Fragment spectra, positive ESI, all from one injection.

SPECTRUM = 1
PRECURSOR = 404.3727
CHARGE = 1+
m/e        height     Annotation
83.087     3
85.102     19         C6H13+
87.045     16         C4H7O2+
89.060     100
90.064     3
97.102     4          C7H13+
99.118     2
107.071    7          C4H11O3+
133.086    36
151.096    25         C6H15O4+
175.096    7          C8H15O4+
177.112    6
195.122    25
361.331    7          C21H45O4+ loss of C2H5N
Interpretation: The ion is C23H50NO4+. This ion alone may not settle the call. Elutes at 371 s.

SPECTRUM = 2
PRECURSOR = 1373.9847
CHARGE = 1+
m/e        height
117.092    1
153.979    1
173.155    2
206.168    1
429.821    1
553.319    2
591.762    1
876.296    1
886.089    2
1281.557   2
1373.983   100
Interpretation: No confident match or formula. Elutes at 443 s.

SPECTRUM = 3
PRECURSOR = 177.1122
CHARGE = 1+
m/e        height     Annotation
81.045     8          C4H5N2+ loss of C5H8N2
82.053     25
83.056     4
83.061     6          C4H7N2+ loss of C5H6N2
93.045     7          C5H5N2+ loss of C4H8N2
94.053     21         C5H6N2+•
95.061     42         C5H7N2+ loss of C4H6N2
96.056     8          C4H6N3+ loss of C5H7N
96.069     4
97.076     8          C5H9N2+ loss of C4H4N2
108.056    4
108.068    6
109.040    4
109.077    9          C6H9N2+ loss of C3H4N2
110.072    27         C5H8N3+ loss of C4H5N
111.080    5
111.092    5          C6H11N2+ loss of C3H2N2
112.087    5          C5H10N3+ loss of C4H3N
120.056    12         C6H6N3+ loss of C3H7N
122.071    12         C6H8N3+ loss of C3H5N
124.087    4          C6H10N3+ loss of C3H3N
134.071    52         C7H8N3+ loss of C2H5N
135.079    92         C7H9N3+•
136.088    45         C7H10N3+ loss of C2H3N
137.082    100        C6H9N4+ loss of C3H4
138.103    6          C7H12N3+ loss of C2HN
146.961    4
149.083    4
150.102    5          C8H12N3+ loss of HCN
153.090    5
154.098    5
155.975    4
160.087    4          C9H10N3+ loss of NH3
161.082    17         C8H9N4+ loss of CH4
175.098    10
177.113    47
Interpretation: The ion is C9H13N4+. Elutes at 433 s.

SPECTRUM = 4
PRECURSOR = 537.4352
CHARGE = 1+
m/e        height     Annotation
83.086     4
85.102     19         C6H13+
87.045     27         C4H7O2+
89.060     100
90.063     5
97.101     5          C7H13+
99.117     2
111.117    3
117.091    4          C6H13O2+
133.086    53
134.089    4
177.112    14
239.149    2
283.175    5          C12H27O7+
283.263    7          C18H35O2+
299.294    3
327.200    3
493.409    6          C27H57O7+ loss of C2H4O
Interpretation: Likely formula C29H60O8 ([M+H]+, ion C29H61O8+). Elutes at 354 s.
Ranked candidates for C29H60O8 [M+H]+: 37% CCCCCCCCCCCCCCCOCCOCCOCCOCCOCCOCCOCCO | 3% CC(C)CCCC(C)CCCC(C)CCOCCOCCOCCOCCOCCOCCOCCO | 60% something else

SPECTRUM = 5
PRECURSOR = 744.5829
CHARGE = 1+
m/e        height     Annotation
83.086     4          C6H11+
85.102     16         C6H13+
87.045     11         C4H7O2+
89.060     100        C4H9O2+
90.063     4
97.101     6          C7H13+
99.117     2
111.117    3
117.091    8          C6H13O2+
131.070    3
133.086    56
134.089    3
161.117    2
175.096    2
177.112    19
221.138    4
311.294    4          C20H39O2+
313.309    4
357.335    3
447.346    2
727.555    2
744.582    3          precursor
Interpretation: Likely formula C38H78O12 ([M+NH4]+, ion C38H82NO12+). Class: Organooxygen compounds. Elutes at 357 s.
Ranked candidates for C38H78O12 [M+NH4]+: 44% CCCCCCCCCCCCCCCCOCCOCCOCCOCCOCCOCCOCCOCCOCCOCCOCCO | 56% something else

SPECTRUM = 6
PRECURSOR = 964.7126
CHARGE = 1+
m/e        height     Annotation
83.086     5          C6H11+
85.102     17         C6H13+
87.045     19         C4H7O2+
89.060     100        C4H9O2+
90.063     4
97.102     6          C7H13+
99.117     2
107.071    2
111.117    4
115.112    2
117.091    15         C6H13O2+
131.070    5          C6H11O3+
133.086    53
134.089    3
161.117    2
173.153    3
175.096    3
177.112    18
221.138    2
311.294    3
313.310    3
447.346    4          C28H47O4+
964.710    3          precursor
Interpretation: Likely formula C48H98O17 ([M+NH4]+, ion C48H102NO17+). Elutes at 357 s.
Ranked candidates for C48H98O17 [M+NH4]+: 30% CCCCCCCCCCCCCCCCOCCOCCOCCOCCOCCOCCOCCOCCOCCOCCOCCOCCOCCOCCOCCOCCO | 70% something else

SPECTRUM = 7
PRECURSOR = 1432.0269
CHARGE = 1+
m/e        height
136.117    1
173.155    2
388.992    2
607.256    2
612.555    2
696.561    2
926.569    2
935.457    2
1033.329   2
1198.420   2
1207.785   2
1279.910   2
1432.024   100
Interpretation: Not annotated. Elutes at 448 s.

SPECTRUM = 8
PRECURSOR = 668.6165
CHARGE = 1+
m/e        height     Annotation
81.070     3
83.086     2
85.102     4
87.044     3
89.060     14
95.086     4          C7H11+
97.101     3
101.060    5          C5H9O2+
115.075    2
117.091    4          C6H13O2+
133.086    9
177.112    2
283.263    100        C18H35O2+
284.266    24
309.279    10         C20H37O2+
310.281    4
311.294    97         C20H39O2+
312.297    24
313.299    2
621.401    2
647.440    3
647.777    3
668.617    34         precursor
Interpretation: Tentative composition C41H82NO5+. Elutes at 462 s.

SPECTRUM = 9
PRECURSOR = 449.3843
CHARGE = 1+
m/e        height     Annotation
83.086     4
85.102     22         C6H13+
87.045     10         C4H7O2+
89.060     100
90.064     5
97.102     4          C7H13+
99.118     2
107.071    4
111.117    3
133.086    45
134.091    3
151.096    7          C6H15O4+
177.112    9
195.123    9          C8H19O5+
239.149    9          C10H23O6+
405.358    6          C23H49O5+ loss of C2H4O
447.347    4
Interpretation: The ion is C25H53O6+. Class: Organooxygen compounds. Elutes at 378 s.

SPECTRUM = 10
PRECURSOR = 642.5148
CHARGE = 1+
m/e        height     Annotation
83.086     5          C6H11+
85.102     17         C6H13+
87.045     8          C4H7O2+
89.060     100        C4H9O2+
90.063     4
97.102     6          C7H13+
107.071    2
111.117    4
115.112    2
117.091    12         C6H13O2+
129.091    2
131.070    8          C6H11O3+
133.086    58
134.089    4
173.154    3
177.112    20
178.115    2
187.133    2
221.138    4
299.294    5          C19H39O2+
309.278    2
343.320    3
415.253    4
447.346    4
625.487    6          C33H69O10+ loss of NH3
626.490    3
642.515    3          precursor
Interpretation: The ion is C33H72NO10+. Elutes at 383 s.

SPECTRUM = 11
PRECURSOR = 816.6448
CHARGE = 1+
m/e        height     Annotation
83.086     4          C6H11+
85.102     16         C6H13+
87.045     14         C4H7O2+
89.060     100        C4H9O2+
90.064     5
97.102     7          C7H13+
99.117     2
107.070    2
111.117    4
115.075    2
117.091    12         C6H13O2+
131.070    3
133.086    55
134.089    4
161.117    3
177.112    19
221.138    3
283.175    2
309.278    7          C20H37O2+
310.280    2
341.340    3
447.345    3
799.614    2
816.639    3          precursor
Interpretation: Likely formula C42H86O13 ([M+NH4]+, ion C42H90NO13+). Elutes at 377 s.
Ranked candidates for C42H86O13 [M+NH4]+: 30% CCCCCCCCCCCCCCCCCCOCCOCCOCCOCCOCCOCCOCCOCCOCCOCCOCCOCCO | 70% something else

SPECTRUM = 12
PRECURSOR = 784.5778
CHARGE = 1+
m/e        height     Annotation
81.070     3
83.086     6          C6H11+
85.102     4
87.045     7          C4H7O2+
89.060     37         C4H9O2+
95.086     5          C7H11+
97.102     6          C7H13+
109.101    3
111.117    2
117.091    4
133.086    22
157.086    3
177.112    6
185.153    3
283.263    8          C18H35O2+
309.278    100        C20H37O2+
310.282    23
311.292    4
784.576    7          precursor
Interpretation: Likely formula C40H78O13 ([M+NH4]+, ion C40H82NO13+). Elutes at 353 s.
Ranked candidates for C40H78O13 [M+NH4]+: 20% CCCCCCCCC=CCCCCCCCC(=O)OCCOCCOCCOCCOCCOCCOCCOCCOCCOCCOCCO (in silico) | 80% something else

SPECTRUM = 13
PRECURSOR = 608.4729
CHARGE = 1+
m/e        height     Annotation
81.070     2
83.086     5          C6H11+
87.044     2
89.060     14
95.086     3
97.102     4          C7H13+
133.086    9
177.112    3
309.278    100        C20H37O2+
310.282    26
311.291    4
591.446    3
608.472    6          precursor
Interpretation: Likely formula C32H62O9 ([M+NH4]+, ion C32H66NO9+). Class: Fatty Acyls. Elutes at 357 s.
Ranked candidates for C32H62O9 [M+NH4]+: 17% CCCCCCCCC=CCCCCCCCC(=O)OCCOCCOCCOCCOCCOCCOCCO (in silico) | 83% something else

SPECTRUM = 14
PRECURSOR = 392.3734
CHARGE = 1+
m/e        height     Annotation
83.086     3
85.102     17         C6H13+
87.045     3
89.060     100
90.063     5
97.102     5          C7H13+
99.118     2
107.071    7          C4H11O3+
111.118    2
133.086    31
134.091    3
149.023    41
150.027    14
151.031    2
151.096    72         C6H15O4+
152.100    5
167.034    4
195.126    2
329.182    2
375.346    17         C22H47O4+ loss of NH3
376.350    5
Interpretation: Likely formula C22H46O4 ([M+NH4]+, ion C22H50NO4+). Class: Organooxygen compounds. Elutes at 391 s.
Ranked candidates for C22H46O4 [M+NH4]+: 61% 2-[2-(2-hexadecoxyethoxy)ethoxy]ethanol, CCCCCCCCCCCCCCCCOCCOCCOCCO | 39% something else

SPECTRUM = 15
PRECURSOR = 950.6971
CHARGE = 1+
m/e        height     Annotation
83.086     3
85.102     15         C6H13+
87.045     17         C4H7O2+
89.060     100        C4H9O2+
90.063     4
97.102     5          C7H13+
111.117    3
117.091    12         C6H13O2+
131.070    5          C6H11O3+
133.086    52
134.089    3
161.117    3
175.096    3
177.112    17
221.138    3
299.294    3
447.346    2
950.700    2          precursor
Interpretation: Likely formula C47H96O17 ([M+NH4]+, ion C47H100NO17+). Class: Organooxygen compounds. Elutes at 349 s.
Ranked candidates for C47H96O17 [M+NH4]+: 29% CCCCCCCCCCCCCCCOCCOCCOCCOCCOCCOCCOCCOCCOCCOCCOCCOCCOCCOCCOCCOCCO | 71% something else

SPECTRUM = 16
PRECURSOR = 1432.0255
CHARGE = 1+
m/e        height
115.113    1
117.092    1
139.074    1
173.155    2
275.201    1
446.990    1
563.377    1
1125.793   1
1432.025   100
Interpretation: Unknown. Elutes at 453 s.

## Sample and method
Source given for the study: environmental samples
MS platform: Q Exactive
Setting: roommates apartment
Extract: 50% ethanol swab
Material: surface swab
Dataset: MS Human Habitat Group 4
Tags: Room, floor, furniture, environment
MassIVE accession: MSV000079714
